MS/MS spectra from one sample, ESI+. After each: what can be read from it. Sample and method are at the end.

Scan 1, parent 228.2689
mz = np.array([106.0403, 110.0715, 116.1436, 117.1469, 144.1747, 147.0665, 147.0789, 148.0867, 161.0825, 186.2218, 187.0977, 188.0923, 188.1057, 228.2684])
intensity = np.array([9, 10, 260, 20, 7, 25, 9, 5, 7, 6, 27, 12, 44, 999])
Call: Composition C15H34N+; not identified further. Confidence 0.96. Observed at 10.2 min.
Annotated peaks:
- 116.1436 = C7H18N+ (loss of C8H16)
- 228.2684 = precursor

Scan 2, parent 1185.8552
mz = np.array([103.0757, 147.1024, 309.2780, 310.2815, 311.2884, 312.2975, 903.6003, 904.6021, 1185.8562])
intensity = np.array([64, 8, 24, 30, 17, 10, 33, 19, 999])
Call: No annotation. Observed at 10.2 min.

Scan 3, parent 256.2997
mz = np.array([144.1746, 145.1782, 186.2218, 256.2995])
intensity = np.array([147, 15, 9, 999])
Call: Composition C17H38N+; not identified further. Confidence 1.00. Observed at 10.2 min.
Annotated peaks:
- 144.1746 = C9H22N+ (loss of C8H16)
- 186.2218 = C12H28N+ (loss of C5H10)
- 256.2995 = precursor

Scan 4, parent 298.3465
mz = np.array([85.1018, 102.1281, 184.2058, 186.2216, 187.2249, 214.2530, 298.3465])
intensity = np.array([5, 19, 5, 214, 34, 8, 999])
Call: Composition C20H44N+; not identified further. Confidence 0.97. Observed at 10.2 min.
Annotated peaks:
- 102.1281 = C6H16N+ (loss of C14H28)
- 186.2216 = C12H28N+ (loss of C8H16)
- 298.3465 = precursor

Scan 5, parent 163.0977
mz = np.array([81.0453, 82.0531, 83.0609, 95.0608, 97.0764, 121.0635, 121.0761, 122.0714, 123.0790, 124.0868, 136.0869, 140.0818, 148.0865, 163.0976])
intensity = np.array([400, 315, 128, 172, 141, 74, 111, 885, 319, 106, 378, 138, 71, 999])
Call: Composition C8H11N4+; not identified further. Confidence 1.00. Observed at 10.2 min.
Annotated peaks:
- 81.0453 = C4H5N2+ (loss of C4H6N2)
- 83.0609 = C4H7N2+ (loss of C4H4N2)
- 95.0608 = C5H7N2+ (loss of C3H4N2)
- 97.0764 = C5H9N2+ (loss of C3H2N2)
- 121.0761 = C7H9N2+ (loss of CH2N2)
- 122.0714 = C6H8N3+ (loss of C2H3N)
- 124.0868 = C6H10N3+ (loss of C2HN)
- 136.0869 = C7H10N3+ (loss of HCN)
- 163.0976 = precursor

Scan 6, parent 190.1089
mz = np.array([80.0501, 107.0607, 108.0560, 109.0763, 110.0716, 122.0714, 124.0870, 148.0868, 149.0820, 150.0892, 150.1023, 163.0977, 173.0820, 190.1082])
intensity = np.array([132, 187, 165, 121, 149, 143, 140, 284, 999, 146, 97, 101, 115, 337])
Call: Composition C9H12N5+; not identified further. Confidence 0.99. Observed at 10.3 min.
Annotated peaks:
- 80.0501 = C5H6N+ (loss of C4H6N4)
- 107.0607 = C6H7N2+ (loss of C3H5N3)
- 108.0560 = C5H6N3+ (loss of C4H6N2)
- 109.0763 = C6H9N2+ (loss of C3H3N3)
- 110.0716 = C5H8N3+ (loss of C4H4N2)
- 122.0714 = C6H8N3+ (loss of C3H4N2)
- 124.0870 = C6H10N3+ (loss of C3H2N2)
- 148.0868 = C8H10N3+ (loss of CH2N2)
- 149.0820 = C7H9N4+ (loss of C2H3N)
- 150.1023 = C8H12N3+ (loss of CN2)
- 163.0977 = C8H11N4+ (loss of HCN)
- 173.0820 = C9H9N4+ (loss of NH3)
- 190.1082 = precursor

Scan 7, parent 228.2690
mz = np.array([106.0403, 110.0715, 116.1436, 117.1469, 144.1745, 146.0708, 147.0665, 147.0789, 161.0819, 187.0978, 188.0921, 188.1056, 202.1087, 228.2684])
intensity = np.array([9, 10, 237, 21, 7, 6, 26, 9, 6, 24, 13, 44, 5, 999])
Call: Composition C15H34N+; not identified further. Confidence 0.96. Observed at 10.3 min.
Annotated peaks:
- 116.1436 = C7H18N+ (loss of C8H16)
- 228.2684 = precursor

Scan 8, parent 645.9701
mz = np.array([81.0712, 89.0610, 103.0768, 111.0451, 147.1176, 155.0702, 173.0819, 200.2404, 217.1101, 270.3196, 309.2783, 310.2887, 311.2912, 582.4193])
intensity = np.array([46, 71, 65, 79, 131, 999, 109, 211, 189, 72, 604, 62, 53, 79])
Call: Unknown. Observed at 10.3 min.

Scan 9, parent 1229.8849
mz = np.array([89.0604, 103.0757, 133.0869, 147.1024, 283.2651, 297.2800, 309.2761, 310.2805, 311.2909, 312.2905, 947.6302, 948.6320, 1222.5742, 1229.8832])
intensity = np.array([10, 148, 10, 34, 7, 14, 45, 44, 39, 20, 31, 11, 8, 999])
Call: No confident match or formula. Observed at 10.3 min.

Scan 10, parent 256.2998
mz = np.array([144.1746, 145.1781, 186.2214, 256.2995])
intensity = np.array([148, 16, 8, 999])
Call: Composition C17H38N+; not identified further. Likely class: Organonitrogen compounds. Confidence 1.00. Observed at 10.3 min.
Annotated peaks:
- 144.1746 = C9H22N+ (loss of C8H16)
- 186.2214 = C12H28N+ (loss of C5H10)
- 256.2995 = precursor

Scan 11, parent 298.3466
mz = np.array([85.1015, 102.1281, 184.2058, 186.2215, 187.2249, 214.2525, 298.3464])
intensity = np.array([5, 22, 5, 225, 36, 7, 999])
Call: Composition C20H44N+; not identified further. Confidence 0.97. Observed at 10.3 min.
Annotated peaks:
- 102.1281 = C6H16N+ (loss of C14H28)
- 186.2215 = C12H28N+ (loss of C8H16)
- 298.3464 = precursor

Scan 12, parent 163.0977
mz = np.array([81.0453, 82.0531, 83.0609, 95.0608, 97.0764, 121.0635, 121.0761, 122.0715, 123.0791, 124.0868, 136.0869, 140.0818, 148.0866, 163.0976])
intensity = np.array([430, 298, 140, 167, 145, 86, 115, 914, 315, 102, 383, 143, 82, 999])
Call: Composition C8H11N4+; not identified further. Confidence 1.00. Observed at 10.3 min.
Annotated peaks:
- 81.0453 = C4H5N2+ (loss of C4H6N2)
- 83.0609 = C4H7N2+ (loss of C4H4N2)
- 95.0608 = C5H7N2+ (loss of C3H4N2)
- 97.0764 = C5H9N2+ (loss of C3H2N2)
- 121.0761 = C7H9N2+ (loss of CH2N2)
- 122.0715 = C6H8N3+ (loss of C2H3N)
- 124.0868 = C6H10N3+ (loss of C2HN)
- 136.0869 = C7H10N3+ (loss of HCN)
- 163.0976 = precursor

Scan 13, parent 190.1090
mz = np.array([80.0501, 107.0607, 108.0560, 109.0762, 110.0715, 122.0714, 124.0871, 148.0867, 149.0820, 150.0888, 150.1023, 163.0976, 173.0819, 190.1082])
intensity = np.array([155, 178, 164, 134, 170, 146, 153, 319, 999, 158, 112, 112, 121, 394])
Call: Composition C9H12N5+; not identified further. Confidence 0.97. Observed at 10.4 min.
Annotated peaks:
- 80.0501 = C5H6N+ (loss of C4H6N4)
- 107.0607 = C6H7N2+ (loss of C3H5N3)
- 108.0560 = C5H6N3+ (loss of C4H6N2)
- 109.0762 = C6H9N2+ (loss of C3H3N3)
- 110.0715 = C5H8N3+ (loss of C4H4N2)
- 122.0714 = C6H8N3+ (loss of C3H4N2)
- 124.0871 = C6H10N3+ (loss of C3H2N2)
- 148.0867 = C8H10N3+ (loss of CH2N2)
- 149.0820 = C7H9N4+ (loss of C2H3N)
- 150.1023 = C8H12N3+ (loss of CN2)
- 163.0976 = C8H11N4+ (loss of HCN)
- 173.0819 = C9H9N4+ (loss of NH3)
- 190.1082 = precursor

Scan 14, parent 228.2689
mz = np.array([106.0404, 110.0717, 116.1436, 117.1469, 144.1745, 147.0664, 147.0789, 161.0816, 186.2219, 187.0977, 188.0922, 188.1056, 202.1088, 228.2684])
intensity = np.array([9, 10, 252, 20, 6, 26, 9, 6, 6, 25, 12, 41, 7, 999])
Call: Composition C15H34N+; not identified further. Likely class: Organonitrogen compounds. Confidence 0.96. Observed at 10.4 min.
Annotated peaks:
- 116.1436 = C7H18N+ (loss of C8H16)
- 228.2684 = precursor

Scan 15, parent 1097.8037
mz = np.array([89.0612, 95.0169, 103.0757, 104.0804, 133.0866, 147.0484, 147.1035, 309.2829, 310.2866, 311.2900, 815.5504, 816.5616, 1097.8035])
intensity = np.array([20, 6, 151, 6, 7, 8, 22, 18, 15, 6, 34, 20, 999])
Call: No annotation. Observed at 10.4 min.

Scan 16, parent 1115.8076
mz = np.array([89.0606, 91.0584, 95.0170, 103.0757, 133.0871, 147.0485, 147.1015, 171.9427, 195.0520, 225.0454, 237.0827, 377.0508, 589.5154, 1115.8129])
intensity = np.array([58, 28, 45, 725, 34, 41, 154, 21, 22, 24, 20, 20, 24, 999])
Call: Not annotated. Observed at 10.4 min.

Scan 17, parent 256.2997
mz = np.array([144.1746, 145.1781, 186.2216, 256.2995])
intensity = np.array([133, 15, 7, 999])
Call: Composition C17H38N+; not identified further. Confidence 1.00. Observed at 10.4 min.
Annotated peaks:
- 144.1746 = C9H22N+ (loss of C8H16)
- 186.2216 = C12H28N+ (loss of C5H10)
- 256.2995 = precursor

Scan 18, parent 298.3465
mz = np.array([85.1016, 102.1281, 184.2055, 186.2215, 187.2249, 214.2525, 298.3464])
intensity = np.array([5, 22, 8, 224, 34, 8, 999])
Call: Composition C20H44N+; not identified further. Confidence 0.97. Observed at 10.4 min.
Annotated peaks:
- 102.1281 = C6H16N+ (loss of C14H28)
- 186.2215 = C12H28N+ (loss of C8H16)
- 298.3464 = precursor

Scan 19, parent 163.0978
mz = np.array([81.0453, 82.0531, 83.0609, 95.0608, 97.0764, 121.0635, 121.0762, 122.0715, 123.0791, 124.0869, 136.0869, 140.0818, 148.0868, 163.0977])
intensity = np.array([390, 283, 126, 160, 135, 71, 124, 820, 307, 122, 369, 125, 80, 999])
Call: Composition C8H11N4+; not identified further. Confidence 1.00. Observed at 10.4 min.
Annotated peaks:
- 81.0453 = C4H5N2+ (loss of C4H6N2)
- 83.0609 = C4H7N2+ (loss of C4H4N2)
- 95.0608 = C5H7N2+ (loss of C3H4N2)
- 97.0764 = C5H9N2+ (loss of C3H2N2)
- 121.0762 = C7H9N2+ (loss of CH2N2)
- 122.0715 = C6H8N3+ (loss of C2H3N)
- 124.0869 = C6H10N3+ (loss of C2HN)
- 136.0869 = C7H10N3+ (loss of HCN)
- 163.0977 = precursor

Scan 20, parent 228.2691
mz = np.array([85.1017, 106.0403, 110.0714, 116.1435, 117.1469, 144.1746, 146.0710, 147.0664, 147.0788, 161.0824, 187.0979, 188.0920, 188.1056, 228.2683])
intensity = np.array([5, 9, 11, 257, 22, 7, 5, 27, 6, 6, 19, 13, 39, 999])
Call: Composition C15H34N+; not identified further. Confidence 0.96. Observed at 10.5 min.
Annotated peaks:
- 116.1435 = C7H18N+ (loss of C8H16)
- 228.2683 = precursor

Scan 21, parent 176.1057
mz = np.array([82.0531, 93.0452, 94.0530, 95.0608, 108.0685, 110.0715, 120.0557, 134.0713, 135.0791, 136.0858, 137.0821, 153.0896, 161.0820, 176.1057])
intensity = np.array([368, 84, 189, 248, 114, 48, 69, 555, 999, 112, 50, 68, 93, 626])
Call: Unassigned. Observed at 10.5 min.

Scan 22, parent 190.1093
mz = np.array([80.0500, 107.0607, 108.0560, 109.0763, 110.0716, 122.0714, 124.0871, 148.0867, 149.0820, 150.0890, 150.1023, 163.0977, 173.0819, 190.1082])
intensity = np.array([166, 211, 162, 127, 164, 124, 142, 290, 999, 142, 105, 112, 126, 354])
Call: Composition C9H12N5+; not identified further. Confidence 0.97. Observed at 10.5 min.
Annotated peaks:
- 80.0500 = C5H6N+ (loss of C4H6N4)
- 107.0607 = C6H7N2+ (loss of C3H5N3)
- 108.0560 = C5H6N3+ (loss of C4H6N2)
- 109.0763 = C6H9N2+ (loss of C3H3N3)
- 110.0716 = C5H8N3+ (loss of C4H4N2)
- 122.0714 = C6H8N3+ (loss of C3H4N2)
- 124.0871 = C6H10N3+ (loss of C3H2N2)
- 148.0867 = C8H10N3+ (loss of CH2N2)
- 149.0820 = C7H9N4+ (loss of C2H3N)
- 150.1023 = C8H12N3+ (loss of CN2)
- 163.0977 = C8H11N4+ (loss of HCN)
- 173.0819 = C9H9N4+ (loss of NH3)
- 190.1082 = precursor

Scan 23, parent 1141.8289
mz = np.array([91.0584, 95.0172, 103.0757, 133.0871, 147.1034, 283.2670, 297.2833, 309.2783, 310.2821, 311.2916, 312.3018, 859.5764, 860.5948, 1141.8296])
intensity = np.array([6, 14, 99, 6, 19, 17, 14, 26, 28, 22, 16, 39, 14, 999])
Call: Not annotated. Observed at 10.5 min.

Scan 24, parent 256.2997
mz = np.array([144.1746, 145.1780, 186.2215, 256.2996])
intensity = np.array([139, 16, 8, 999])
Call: Composition C17H38N+; not identified further. Confidence 1.00. Observed at 10.5 min.
Annotated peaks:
- 144.1746 = C9H22N+ (loss of C8H16)
- 186.2215 = C12H28N+ (loss of C5H10)
- 256.2996 = precursor

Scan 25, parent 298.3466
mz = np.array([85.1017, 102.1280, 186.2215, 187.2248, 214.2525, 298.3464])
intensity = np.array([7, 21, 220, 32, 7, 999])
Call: Composition C20H44N+; not identified further. Confidence 0.97. Observed at 10.5 min.
Annotated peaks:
- 102.1280 = C6H16N+ (loss of C14H28)
- 186.2215 = C12H28N+ (loss of C8H16)
- 298.3464 = precursor

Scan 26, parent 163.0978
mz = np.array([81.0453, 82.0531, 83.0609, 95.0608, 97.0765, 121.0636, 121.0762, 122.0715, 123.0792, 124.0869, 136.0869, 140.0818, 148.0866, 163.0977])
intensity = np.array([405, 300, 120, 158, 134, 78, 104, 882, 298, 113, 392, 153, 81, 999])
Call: Composition C8H11N4+; not identified further. Confidence 1.00. Observed at 10.5 min.
Annotated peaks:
- 81.0453 = C4H5N2+ (loss of C4H6N2)
- 83.0609 = C4H7N2+ (loss of C4H4N2)
- 95.0608 = C5H7N2+ (loss of C3H4N2)
- 97.0765 = C5H9N2+ (loss of C3H2N2)
- 121.0762 = C7H9N2+ (loss of CH2N2)
- 122.0715 = C6H8N3+ (loss of C2H3N)
- 124.0869 = C6H10N3+ (loss of C2HN)
- 136.0869 = C7H10N3+ (loss of HCN)
- 163.0977 = precursor

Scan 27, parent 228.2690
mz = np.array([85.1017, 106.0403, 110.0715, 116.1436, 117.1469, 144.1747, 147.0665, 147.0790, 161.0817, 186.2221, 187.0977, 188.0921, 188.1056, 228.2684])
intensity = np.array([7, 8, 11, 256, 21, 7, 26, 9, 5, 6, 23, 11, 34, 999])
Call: Composition C15H34N+; not identified further. Confidence 0.96. Observed at 10.6 min.
Annotated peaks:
- 116.1436 = C7H18N+ (loss of C8H16)
- 228.2684 = precursor

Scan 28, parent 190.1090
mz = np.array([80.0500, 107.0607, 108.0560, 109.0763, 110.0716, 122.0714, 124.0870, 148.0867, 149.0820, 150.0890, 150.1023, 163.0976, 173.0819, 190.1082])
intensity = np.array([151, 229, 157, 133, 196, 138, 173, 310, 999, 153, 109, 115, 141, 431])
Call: Composition C9H12N5+; not identified further. Confidence 0.97. Observed at 10.6 min.
Annotated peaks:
- 80.0500 = C5H6N+ (loss of C4H6N4)
- 107.0607 = C6H7N2+ (loss of C3H5N3)
- 108.0560 = C5H6N3+ (loss of C4H6N2)
- 109.0763 = C6H9N2+ (loss of C3H3N3)
- 110.0716 = C5H8N3+ (loss of C4H4N2)
- 122.0714 = C6H8N3+ (loss of C3H4N2)
- 124.0870 = C6H10N3+ (loss of C3H2N2)
- 148.0867 = C8H10N3+ (loss of CH2N2)
- 149.0820 = C7H9N4+ (loss of C2H3N)
- 150.1023 = C8H12N3+ (loss of CN2)
- 163.0976 = C8H11N4+ (loss of HCN)
- 173.0819 = C9H9N4+ (loss of NH3)
- 190.1082 = precursor

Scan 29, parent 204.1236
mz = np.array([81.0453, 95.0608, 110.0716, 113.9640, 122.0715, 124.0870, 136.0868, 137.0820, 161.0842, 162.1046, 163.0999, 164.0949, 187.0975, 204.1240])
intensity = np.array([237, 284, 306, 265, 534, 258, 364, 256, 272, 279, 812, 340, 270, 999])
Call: Composition C10H14N5+; not identified further. Confidence 1.00. Observed at 10.6 min.
Annotated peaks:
- 81.0453 = C4H5N2+ (loss of C6H9N3)
- 95.0608 = C5H7N2+ (loss of C5H7N3)
- 110.0716 = C5H8N3+ (loss of C5H6N2)
- 122.0715 = C6H8N3+ (loss of C4H6N2)
- 124.0870 = C6H10N3+ (loss of C4H4N2)
- 136.0868 = C7H10N3+ (loss of C3H4N2)
- 137.0820 = C6H9N4+ (loss of C4H5N)
- 161.0842 = C8H9N4+ (loss of C2H5N)
- 162.1046 = C9H12N3+ (loss of CH2N2)
- 163.0999 = C8H11N4+ (loss of C2H3N)
- 164.0949 = C7H10N5+ (loss of C3H4)
- 187.0975 = C10H11N4+ (loss of NH3)
- 204.1240 = precursor

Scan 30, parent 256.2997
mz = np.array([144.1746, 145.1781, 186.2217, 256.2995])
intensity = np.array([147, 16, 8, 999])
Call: Composition C17H38N+; not identified further. Confidence 1.00. Observed at 10.6 min.
Annotated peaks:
- 144.1746 = C9H22N+ (loss of C8H16)
- 186.2217 = C12H28N+ (loss of C5H10)
- 256.2995 = precursor

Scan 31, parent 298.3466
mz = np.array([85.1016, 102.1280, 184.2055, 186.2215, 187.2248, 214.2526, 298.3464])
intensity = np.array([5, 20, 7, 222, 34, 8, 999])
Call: Composition C20H44N+; not identified further. Confidence 0.97. Observed at 10.6 min.
Annotated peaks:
- 102.1280 = C6H16N+ (loss of C14H28)
- 186.2215 = C12H28N+ (loss of C8H16)
- 298.3464 = precursor

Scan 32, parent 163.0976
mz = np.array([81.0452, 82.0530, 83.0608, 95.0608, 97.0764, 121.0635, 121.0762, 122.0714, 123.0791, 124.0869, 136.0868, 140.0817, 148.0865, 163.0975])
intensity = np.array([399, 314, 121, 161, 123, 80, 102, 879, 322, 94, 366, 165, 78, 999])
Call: Composition C8H11N4+; not identified further. Confidence 1.00. Observed at 10.6 min.
Annotated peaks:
- 81.0452 = C4H5N2+ (loss of C4H6N2)
- 83.0608 = C4H7N2+ (loss of C4H4N2)
- 95.0608 = C5H7N2+ (loss of C3H4N2)
- 97.0764 = C5H9N2+ (loss of C3H2N2)
- 121.0762 = C7H9N2+ (loss of CH2N2)
- 122.0714 = C6H8N3+ (loss of C2H3N)
- 124.0869 = C6H10N3+ (loss of C2HN)
- 136.0868 = C7H10N3+ (loss of HCN)
- 163.0975 = precursor

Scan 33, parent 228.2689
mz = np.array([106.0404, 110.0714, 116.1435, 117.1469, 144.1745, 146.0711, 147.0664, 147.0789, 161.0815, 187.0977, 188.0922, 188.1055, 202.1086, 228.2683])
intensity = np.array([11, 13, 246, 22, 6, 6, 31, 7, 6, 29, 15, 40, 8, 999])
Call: Composition C15H34N+; not identified further. Confidence 0.96. Observed at 10.6 min.
Annotated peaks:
- 116.1435 = C7H18N+ (loss of C8H16)
- 228.2683 = precursor

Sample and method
Instrument: Q Exactive
Preparation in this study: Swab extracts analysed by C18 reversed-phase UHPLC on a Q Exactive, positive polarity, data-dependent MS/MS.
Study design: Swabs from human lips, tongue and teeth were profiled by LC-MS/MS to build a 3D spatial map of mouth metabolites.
This injection: method: C18 RP-UHPLC, Q Exactive, positive mode; run type: standard
Project: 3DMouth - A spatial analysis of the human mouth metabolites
